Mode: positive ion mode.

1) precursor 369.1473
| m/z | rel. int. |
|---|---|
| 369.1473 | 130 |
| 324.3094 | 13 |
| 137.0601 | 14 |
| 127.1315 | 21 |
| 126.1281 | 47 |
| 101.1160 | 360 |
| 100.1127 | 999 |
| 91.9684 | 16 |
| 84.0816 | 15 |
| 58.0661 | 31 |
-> No confident match or formula. Retention time: 1.9 min.

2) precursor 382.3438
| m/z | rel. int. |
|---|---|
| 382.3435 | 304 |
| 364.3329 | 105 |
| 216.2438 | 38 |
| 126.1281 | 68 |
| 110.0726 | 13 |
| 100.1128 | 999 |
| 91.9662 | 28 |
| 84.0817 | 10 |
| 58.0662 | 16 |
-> Ion C22H44N3O2+, likely [M+H]+ of C22H43N3O2; structure open. (p = 0.82). Retention time: 1.1 min.
Peak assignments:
- 382.3435 = C22H44N3O2+ precursor
- 364.3329 = C22H42N3O+
- 126.1281 = C8H16N+
- 100.1128 = C6H14N+

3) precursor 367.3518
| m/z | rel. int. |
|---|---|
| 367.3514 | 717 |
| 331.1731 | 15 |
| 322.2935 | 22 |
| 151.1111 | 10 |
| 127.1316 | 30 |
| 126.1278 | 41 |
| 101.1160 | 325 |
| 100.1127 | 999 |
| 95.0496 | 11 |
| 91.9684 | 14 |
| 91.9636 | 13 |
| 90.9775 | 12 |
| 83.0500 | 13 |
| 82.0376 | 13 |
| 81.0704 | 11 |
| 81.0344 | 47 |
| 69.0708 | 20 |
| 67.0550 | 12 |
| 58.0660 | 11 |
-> No annotation. Retention time: 1.9 min.

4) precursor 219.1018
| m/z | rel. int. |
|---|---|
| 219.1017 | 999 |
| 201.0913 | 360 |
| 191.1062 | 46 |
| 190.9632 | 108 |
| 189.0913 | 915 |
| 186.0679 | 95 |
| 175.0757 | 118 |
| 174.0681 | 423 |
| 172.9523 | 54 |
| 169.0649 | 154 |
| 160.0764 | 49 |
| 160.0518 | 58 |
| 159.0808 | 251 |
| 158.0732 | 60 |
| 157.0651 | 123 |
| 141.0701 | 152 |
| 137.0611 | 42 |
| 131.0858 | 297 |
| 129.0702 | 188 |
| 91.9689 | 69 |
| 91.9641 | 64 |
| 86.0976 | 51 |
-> Composition C13H15O3+; not identified further. (p = 1.00). Retention time: 1.4 min.
Peak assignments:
- 219.1017 = C13H15O3+ precursor
- 201.0913 = C13H13O2+
- 191.1062 = C12H15O2+
- 189.0913 = C12H13O2+
- 186.0679 = C12H10O2+•
- 175.0757 = C11H11O2+
- 174.0681 = C11H10O2+•
- 169.0649 = C12H9O+
- 159.0808 = C11H11O+
- 157.0651 = C11H9O+
- 141.0701 = C11H9+
- 131.0858 = C10H11+
- 129.0702 = C10H9+

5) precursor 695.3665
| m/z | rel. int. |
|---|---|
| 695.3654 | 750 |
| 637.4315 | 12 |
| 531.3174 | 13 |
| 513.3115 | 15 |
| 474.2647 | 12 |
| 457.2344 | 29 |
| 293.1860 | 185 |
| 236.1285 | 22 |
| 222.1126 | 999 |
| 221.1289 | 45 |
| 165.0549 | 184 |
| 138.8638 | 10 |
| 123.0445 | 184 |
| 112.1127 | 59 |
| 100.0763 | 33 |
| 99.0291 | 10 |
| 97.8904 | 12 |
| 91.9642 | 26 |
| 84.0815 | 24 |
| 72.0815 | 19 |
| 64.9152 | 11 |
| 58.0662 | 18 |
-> Composition C37H51N4O9+; not identified further. Class: Phenols. (p = 0.99). Retention time: 1.6 min.
Peak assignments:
- 695.3654 = C37H51N4O9+ precursor
- 293.1860 = C16H25N2O3+
- 222.1126 = C12H16NO3+
- 221.1289 = C12H17N2O2+
- 165.0549 = C9H9O3+
- 123.0445 = C7H7O2+
- 112.1127 = C7H14N+

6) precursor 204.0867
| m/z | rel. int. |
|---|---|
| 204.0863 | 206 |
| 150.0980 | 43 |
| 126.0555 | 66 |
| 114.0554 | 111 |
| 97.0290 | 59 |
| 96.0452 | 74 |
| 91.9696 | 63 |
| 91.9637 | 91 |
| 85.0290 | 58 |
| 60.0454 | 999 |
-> Composition C8H14NO5+; not identified further. (p = 0.99). Retention time: 1.6 min.
Structure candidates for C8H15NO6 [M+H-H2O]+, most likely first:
- N-Acetyl-glucopyranosylamine, CC(=O)NC1OC(CO)C(O)C(O)C1O, p=0.13
- none of these, p=0.87
Peak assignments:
- 204.0863 = C8H14NO5+ precursor
- 126.0555 = C6H8NO2+
- 114.0554 = C5H8NO2+
- 97.0290 = C5H5O2+
- 96.0452 = C5H6NO+
- 85.0290 = C4H5O2+
- 60.0454 = C2H6NO+

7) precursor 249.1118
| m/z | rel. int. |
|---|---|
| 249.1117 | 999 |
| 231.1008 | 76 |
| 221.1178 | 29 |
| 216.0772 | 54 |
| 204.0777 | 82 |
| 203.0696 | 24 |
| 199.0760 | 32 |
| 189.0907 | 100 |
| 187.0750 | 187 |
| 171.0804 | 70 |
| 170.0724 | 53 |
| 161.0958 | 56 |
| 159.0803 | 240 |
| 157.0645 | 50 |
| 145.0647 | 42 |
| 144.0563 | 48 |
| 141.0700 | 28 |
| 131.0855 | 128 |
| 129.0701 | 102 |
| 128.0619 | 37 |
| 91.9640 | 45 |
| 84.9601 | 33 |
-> Composition C14H17O4+; not identified further. (p = 1.00). Retention time: 1.5 min.
Peak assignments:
- 249.1117 = C14H17O4+ precursor
- 231.1008 = C14H15O3+
- 221.1178 = C13H17O3+
- 204.0777 = C12H12O3+•
- 203.0696 = C12H11O3+
- 199.0760 = C13H11O2+
- 189.0907 = C12H13O2+
- 187.0750 = C12H11O2+
- 171.0804 = C12H11O+
- 170.0724 = C12H10O+•
- 161.0958 = C11H13O+
- 159.0803 = C11H11O+
- 157.0645 = C11H9O+
- 145.0647 = C10H9O+
- 141.0700 = C11H9+
- 131.0855 = C10H11+
- 129.0701 = C10H9+
- 128.0619 = C10H8+•

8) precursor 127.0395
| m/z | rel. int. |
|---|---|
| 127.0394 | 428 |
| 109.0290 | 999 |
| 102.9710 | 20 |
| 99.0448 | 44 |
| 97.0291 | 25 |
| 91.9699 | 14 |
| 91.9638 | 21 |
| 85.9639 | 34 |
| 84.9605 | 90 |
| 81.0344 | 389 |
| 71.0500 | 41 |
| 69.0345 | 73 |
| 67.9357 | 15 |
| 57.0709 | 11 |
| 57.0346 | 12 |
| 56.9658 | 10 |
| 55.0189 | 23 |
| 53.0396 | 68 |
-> Composition C6H7O3+; not identified further. Possibly formed in the source. (p = 1.00). Retention time: 1.1 min.
Peak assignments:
- 127.0394 = C6H7O3+ precursor
- 109.0290 = C6H5O2+
- 99.0448 = C5H7O2+
- 81.0344 = C5H5O+
- 71.0500 = C4H7O+
- 69.0345 = C4H5O+
- 53.0396 = C4H5+

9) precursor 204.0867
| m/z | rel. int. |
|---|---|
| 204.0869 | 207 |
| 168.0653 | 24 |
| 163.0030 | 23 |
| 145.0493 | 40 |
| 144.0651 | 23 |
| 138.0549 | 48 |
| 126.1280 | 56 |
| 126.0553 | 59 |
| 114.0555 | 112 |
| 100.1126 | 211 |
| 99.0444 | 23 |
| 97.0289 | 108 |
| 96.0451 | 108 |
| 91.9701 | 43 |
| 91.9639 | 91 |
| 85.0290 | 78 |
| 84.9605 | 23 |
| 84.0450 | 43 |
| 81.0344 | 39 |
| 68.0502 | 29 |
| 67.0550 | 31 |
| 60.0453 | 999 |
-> Composition C8H14NO5+; not identified further. (p = 1.00). Retention time: 1.9 min.
Peak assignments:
- 204.0869 = C8H14NO5+ precursor
- 138.0549 = C7H8NO2+
- 126.0553 = C6H8NO2+
- 114.0555 = C5H8NO2+
- 97.0289 = C5H5O2+
- 96.0451 = C5H6NO+
- 85.0290 = C4H5O2+
- 84.0450 = C4H6NO+
- 60.0453 = C2H6NO+

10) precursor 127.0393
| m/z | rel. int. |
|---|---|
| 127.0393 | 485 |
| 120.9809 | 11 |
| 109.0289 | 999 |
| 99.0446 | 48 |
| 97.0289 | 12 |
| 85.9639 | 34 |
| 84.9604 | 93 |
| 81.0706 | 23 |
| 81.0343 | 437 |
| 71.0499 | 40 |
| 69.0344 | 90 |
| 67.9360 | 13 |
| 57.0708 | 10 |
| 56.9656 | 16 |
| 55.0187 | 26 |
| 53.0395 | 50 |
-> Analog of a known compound (Cc1cc(O)c(C)o1); mass difference +13.9793, +O -H2. Formula C6H6O3, [M+H]+. Likely change: CH2 oxidized to a carbonyl. The scaffold is a hypothesis. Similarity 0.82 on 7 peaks. Retention time: 1.4 min.
Peak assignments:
- 127.0393 = C6H7O3+ precursor
- 109.0289 = C6H5O2+
- 99.0446 = C5H7O2+
- 81.0343 = C5H5O+
- 71.0499 = C4H7O+
- 69.0344 = C4H5O+
- 55.0187 = C3H3O+

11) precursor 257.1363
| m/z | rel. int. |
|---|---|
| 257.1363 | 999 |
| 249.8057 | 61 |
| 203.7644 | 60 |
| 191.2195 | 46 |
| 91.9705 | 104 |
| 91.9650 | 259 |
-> Unknown. Retention time: 1.4 min.

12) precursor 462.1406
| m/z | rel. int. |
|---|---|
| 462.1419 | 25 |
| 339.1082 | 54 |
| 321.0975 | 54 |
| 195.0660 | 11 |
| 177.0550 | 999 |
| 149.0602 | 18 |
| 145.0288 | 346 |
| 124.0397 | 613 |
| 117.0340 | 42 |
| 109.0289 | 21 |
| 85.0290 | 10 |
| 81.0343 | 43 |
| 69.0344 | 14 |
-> Ion C22H24NO10+, likely [M+H]+ of C22H23NO10; structure open. (p = 0.96). Retention time: 1.1 min.
Structure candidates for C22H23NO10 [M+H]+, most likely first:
- COc1cc(C=CC(=O)OCC2OC(OC(=O)c3cccnc3)C(O)C(O)C2O)ccc1O (in silico), p=0.10
- COc1cc(C=CC(=O)OCC2OC([n+]3cccc(C(=O)[O-])c3)C(O)C(O)C2O)ccc1O (in silico), p=0.06
- none of these, p=0.84
Peak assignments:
- 462.1419 = C22H24NO10+ precursor
- 339.1082 = C16H19O8+
- 321.0975 = C16H17O7+
- 177.0550 = C10H9O3+
- 145.0288 = C9H5O2+
- 124.0397 = C6H6NO2+
- 117.0340 = C8H5O+
- 81.0343 = C5H5O+

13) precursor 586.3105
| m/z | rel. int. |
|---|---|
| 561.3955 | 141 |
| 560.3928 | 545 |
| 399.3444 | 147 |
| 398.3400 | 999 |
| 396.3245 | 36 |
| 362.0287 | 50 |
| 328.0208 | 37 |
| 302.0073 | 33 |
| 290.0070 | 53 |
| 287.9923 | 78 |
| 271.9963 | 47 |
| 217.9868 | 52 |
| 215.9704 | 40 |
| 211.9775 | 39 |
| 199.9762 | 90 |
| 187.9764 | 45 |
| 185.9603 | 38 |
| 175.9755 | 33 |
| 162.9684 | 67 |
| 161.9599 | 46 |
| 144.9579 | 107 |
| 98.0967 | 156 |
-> Unassigned. Retention time: 2.2 min.

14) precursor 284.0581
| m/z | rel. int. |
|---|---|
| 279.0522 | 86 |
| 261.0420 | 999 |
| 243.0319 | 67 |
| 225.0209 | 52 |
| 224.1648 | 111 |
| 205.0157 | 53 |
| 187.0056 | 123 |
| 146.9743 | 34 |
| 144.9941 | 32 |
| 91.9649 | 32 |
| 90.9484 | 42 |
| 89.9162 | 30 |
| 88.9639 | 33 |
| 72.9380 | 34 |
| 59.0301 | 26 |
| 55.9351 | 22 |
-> Not annotated. Retention time: 1.7 min.

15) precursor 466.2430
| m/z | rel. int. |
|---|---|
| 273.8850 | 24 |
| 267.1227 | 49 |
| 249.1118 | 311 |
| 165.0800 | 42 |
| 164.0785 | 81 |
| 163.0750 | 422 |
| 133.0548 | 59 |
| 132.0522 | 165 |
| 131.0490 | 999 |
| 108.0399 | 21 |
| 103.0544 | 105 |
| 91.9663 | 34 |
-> No annotation. Retention time: 1.5 min.

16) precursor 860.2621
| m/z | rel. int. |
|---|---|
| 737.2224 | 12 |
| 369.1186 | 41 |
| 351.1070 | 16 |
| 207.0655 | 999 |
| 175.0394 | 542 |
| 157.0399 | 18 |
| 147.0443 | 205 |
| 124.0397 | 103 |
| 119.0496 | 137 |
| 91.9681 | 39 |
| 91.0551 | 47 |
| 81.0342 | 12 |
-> Not annotated. Retention time: 1.6 min.

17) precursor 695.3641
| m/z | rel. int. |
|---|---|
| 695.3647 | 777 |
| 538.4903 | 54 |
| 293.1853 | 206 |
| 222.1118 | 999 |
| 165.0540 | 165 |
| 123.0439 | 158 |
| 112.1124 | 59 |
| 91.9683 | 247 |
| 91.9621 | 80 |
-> Ion C37H51N4O9+, likely [M+H]+ of C37H50N4O9; structure open. (p = 0.96). Retention time: 1.8 min.
Structure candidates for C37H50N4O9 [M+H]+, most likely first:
- NCCCN(CCCCN(CCCNC(=O)CCc1ccc(O)c(O)c1)C(=O)CCc1ccc(O)c(O)c1)C(=O)CCc1ccc(O)c(O)c1, p=0.20
- O=C(CCc1ccc(O)c(O)c1)NCCCNCCCCN(CCCNC(=O)CCc1ccc(O)c(O)c1)C(=O)CCc1ccc(O)c(O)c1 (in silico), p=0.15
- none of these, p=0.65
Peak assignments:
- 695.3647 = C37H51N4O9+ precursor
- 293.1853 = C16H25N2O3+
- 165.0540 = C7H7N3O2+•
- 123.0439 = C7H7O2+
- 112.1124 = C7H14N+

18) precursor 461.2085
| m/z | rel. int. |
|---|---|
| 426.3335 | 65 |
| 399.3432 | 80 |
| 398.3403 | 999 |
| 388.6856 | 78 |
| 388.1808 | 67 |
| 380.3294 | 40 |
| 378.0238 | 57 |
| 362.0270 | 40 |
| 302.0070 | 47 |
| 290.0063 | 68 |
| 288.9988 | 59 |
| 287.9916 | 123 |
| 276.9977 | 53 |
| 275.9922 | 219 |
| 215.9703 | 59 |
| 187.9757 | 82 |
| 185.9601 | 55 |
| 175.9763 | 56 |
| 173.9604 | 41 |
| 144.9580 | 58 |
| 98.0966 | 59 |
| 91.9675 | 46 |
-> Not annotated. Retention time: 2.2 min.

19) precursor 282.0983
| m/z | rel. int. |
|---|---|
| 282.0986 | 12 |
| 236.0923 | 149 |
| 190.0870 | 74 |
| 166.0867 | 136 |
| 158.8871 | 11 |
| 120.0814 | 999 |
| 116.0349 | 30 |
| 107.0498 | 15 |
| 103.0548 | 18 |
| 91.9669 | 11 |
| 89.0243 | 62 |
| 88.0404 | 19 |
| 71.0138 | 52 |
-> Ion C13H16NO6+, likely [M+H]+ of C13H15NO6; structure open. (p = 0.99). Retention time: 1.2 min.
Structure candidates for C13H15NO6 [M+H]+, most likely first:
- O=C(CC(O)C(=O)O)NC(Cc1ccccc1)C(=O)O (in silico), p=0.18
- O=C(O)CC(O)C(=O)NC(Cc1ccccc1)C(=O)O (in silico), p=0.05
- none of these, p=0.77
Peak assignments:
- 282.0986 = C13H16NO6+ precursor
- 236.0923 = C12H14NO4+
- 190.0870 = C11H12NO2+
- 166.0867 = C9H12NO2+
- 120.0814 = C8H10N+
- 89.0243 = C3H5O3+
- 71.0138 = C3H3O2+

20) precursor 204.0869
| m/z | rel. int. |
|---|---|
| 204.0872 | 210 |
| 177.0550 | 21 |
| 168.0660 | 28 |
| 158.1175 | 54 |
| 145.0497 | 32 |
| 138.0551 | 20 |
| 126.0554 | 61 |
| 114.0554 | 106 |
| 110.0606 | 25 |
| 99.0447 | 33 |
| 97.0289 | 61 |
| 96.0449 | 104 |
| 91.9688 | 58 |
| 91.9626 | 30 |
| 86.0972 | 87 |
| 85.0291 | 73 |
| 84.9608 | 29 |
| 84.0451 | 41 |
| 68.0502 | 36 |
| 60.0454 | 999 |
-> Composition C8H14NO5+; not identified further. (p = 1.00). Retention time: 1.4 min.
Peak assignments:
- 204.0872 = C8H14NO5+ precursor
- 126.0554 = C6H8NO2+
- 114.0554 = C5H8NO2+
- 97.0289 = C5H5O2+
- 96.0449 = C5H6NO+
- 86.0972 = C5H12N+
- 85.0291 = C4H5O2+
- 84.0451 = C4H6NO+
- 60.0454 = C2H6NO+

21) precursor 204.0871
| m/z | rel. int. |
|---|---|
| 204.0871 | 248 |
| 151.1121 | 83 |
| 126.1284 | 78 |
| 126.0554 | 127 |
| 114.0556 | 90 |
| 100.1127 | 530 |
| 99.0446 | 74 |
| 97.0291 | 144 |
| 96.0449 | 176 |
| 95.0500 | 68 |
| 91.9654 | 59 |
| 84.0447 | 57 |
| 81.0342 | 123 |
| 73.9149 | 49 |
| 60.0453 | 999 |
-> Composition C8H14NO5+; not identified further. (p = 0.99). Retention time: 2.0 min.
Peak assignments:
- 204.0871 = C8H14NO5+ precursor
- 126.0554 = C6H8NO2+
- 114.0556 = C5H8NO2+
- 99.0446 = C5H7O2+
- 97.0291 = C5H5O2+
- 96.0449 = C5H6NO+
- 95.0500 = C6H7O+
- 84.0447 = C4H6NO+
- 81.0342 = C5H5O+
- 60.0453 = C2H6NO+

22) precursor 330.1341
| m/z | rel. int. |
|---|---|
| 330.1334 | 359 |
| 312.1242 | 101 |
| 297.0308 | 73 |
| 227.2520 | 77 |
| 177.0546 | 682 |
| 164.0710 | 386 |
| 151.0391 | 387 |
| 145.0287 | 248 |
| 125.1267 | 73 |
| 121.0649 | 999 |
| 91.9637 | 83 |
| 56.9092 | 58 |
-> Ion C18H20NO5+, likely [M+H]+ of C18H19NO5; structure open. (p = 0.89). Retention time: 1.7 min.
Peak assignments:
- 330.1334 = C18H20NO5+ precursor
- 312.1242 = C18H18NO4+
- 177.0546 = C10H9O3+
- 164.0710 = C9H10NO2+
- 151.0391 = C8H7O3+
- 145.0287 = C9H5O2+
- 121.0649 = C8H9O+

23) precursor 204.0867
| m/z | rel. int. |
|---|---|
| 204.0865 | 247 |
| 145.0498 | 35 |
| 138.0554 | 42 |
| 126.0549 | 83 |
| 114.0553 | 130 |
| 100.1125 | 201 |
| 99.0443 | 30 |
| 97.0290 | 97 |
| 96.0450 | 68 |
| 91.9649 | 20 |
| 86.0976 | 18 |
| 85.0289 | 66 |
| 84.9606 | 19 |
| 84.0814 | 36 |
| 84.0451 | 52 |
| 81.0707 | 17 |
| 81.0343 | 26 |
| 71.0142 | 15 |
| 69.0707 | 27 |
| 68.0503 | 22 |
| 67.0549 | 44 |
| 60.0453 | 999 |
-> Composition C8H14NO5+; not identified further. Class: Organooxygen compounds. (p = 1.00). Retention time: 1.7 min.
Peak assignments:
- 204.0865 = C8H14NO5+ precursor
- 138.0554 = C7H8NO2+
- 126.0549 = C6H8NO2+
- 114.0553 = C5H8NO2+
- 97.0290 = C5H5O2+
- 96.0450 = C5H6NO+
- 85.0289 = C4H5O2+
- 84.0451 = C4H6NO+
- 67.0549 = C5H7+
- 60.0453 = C2H6NO+

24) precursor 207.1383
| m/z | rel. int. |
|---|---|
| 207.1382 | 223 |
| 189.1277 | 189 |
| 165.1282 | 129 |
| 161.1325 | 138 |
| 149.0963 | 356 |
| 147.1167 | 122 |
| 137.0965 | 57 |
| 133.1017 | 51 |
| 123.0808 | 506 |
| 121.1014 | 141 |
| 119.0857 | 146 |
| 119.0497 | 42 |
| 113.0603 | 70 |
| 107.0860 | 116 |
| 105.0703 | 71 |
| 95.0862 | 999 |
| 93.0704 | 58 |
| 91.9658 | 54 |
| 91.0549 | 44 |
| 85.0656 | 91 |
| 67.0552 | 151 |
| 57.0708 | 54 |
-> Composition C13H19O2+; not identified further. (p = 1.00). Retention time: 1.4 min.
Structure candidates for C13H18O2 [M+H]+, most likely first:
- 4-Oxo-b-ionone, CC(=O)C=CC1=C(C)C(=O)CCC1(C)C, p=0.08
- 3,5,5-trimethyl-4-[(E)-3-oxobut-1-enyl]cyclohex-2-en-1-one, CC(=O)C=CC1C(C)=CC(=O)CC1(C)C, p=0.05
- none of these, p=0.87
Peak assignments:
- 207.1382 = C13H19O2+ precursor
- 189.1277 = C13H17O+
- 165.1282 = C11H17O+
- 161.1325 = C12H17+
- 149.0963 = C10H13O+
- 147.1167 = C11H15+
- 137.0965 = C9H13O+
- 133.1017 = C10H13+
- 123.0808 = C8H11O+
- 121.1014 = C9H13+
- 119.0857 = C9H11+
- 119.0497 = C8H7O+
- 113.0603 = C6H9O2+
- 107.0860 = C8H11+
- 105.0703 = C8H9+
- 95.0862 = C7H11+
- 93.0704 = C7H9+
- 91.0549 = C7H7+
- 85.0656 = C5H9O+
- 67.0552 = C5H7+
- 57.0708 = C4H9+

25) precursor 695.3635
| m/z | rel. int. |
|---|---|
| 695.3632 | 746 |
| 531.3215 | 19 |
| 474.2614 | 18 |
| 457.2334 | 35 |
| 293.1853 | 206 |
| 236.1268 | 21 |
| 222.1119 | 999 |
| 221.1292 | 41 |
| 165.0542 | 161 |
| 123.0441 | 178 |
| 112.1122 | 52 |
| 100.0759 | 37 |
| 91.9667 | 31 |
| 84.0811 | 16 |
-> Ion C37H51N4O9+, likely [M+H]+ of C37H50N4O9; structure open. (p = 0.99). Retention time: 1.5 min.
Structure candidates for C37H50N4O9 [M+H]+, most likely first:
- NCCCN(CCCCN(CCCNC(=O)CCc1ccc(O)c(O)c1)C(=O)CCc1ccc(O)c(O)c1)C(=O)CCc1ccc(O)c(O)c1, p=0.20
- O=C(CCc1ccc(O)c(O)c1)NCCCNCCCCN(CCCNC(=O)CCc1ccc(O)c(O)c1)C(=O)CCc1ccc(O)c(O)c1 (in silico), p=0.15
- none of these, p=0.65
Peak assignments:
- 695.3632 = C37H51N4O9+ precursor
- 293.1853 = C16H25N2O3+
- 221.1292 = C12H17N2O2+
- 165.0542 = C9H9O3+
- 123.0441 = C7H7O2+
- 112.1122 = C7H14N+

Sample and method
Source: Solanum tuberosum
Mass spectrometer: Orbitrap
Material: tuber skin (periderm)
Extract: methanol with 1% acetic acid
Keywords: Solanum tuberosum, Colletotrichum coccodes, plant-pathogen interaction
